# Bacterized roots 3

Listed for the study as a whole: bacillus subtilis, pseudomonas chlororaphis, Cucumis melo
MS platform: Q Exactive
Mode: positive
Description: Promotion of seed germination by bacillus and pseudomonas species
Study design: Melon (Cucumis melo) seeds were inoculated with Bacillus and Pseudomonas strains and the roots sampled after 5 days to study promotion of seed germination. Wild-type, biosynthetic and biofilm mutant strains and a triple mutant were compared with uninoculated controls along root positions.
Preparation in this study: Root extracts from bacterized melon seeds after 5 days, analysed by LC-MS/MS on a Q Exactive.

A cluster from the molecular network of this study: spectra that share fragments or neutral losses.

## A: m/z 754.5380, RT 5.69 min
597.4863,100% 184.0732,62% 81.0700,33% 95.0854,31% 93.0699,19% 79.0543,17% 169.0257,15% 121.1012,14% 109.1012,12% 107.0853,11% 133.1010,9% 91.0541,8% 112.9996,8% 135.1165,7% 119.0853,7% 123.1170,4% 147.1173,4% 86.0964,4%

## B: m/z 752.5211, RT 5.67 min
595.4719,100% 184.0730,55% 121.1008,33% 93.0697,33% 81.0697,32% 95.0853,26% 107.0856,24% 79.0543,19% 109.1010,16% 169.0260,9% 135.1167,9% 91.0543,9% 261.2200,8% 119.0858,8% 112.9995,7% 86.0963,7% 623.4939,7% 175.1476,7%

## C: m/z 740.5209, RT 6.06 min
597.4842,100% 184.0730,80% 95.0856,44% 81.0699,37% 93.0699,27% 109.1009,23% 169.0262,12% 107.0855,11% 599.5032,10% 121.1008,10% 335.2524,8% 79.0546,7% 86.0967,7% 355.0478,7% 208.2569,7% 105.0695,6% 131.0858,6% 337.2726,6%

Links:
A vs C: delta m/z 14.0170, +CH2
A vs B: delta m/z 2.0168, +H2

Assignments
A: Fragments are those of a phosphatidylcholine. Mass fits PC 34:4, C42H76NO8P, as [M+H]+.
C: Ion formula C41H75NO8P+; adduct and structure open. Class: Glycerophospholipids.
B: Fragments are those of a phosphatidylcholine. Mass fits PC 34:5, C42H74NO8P, as [M+H]+. Only the total of carbons and double bonds is known.
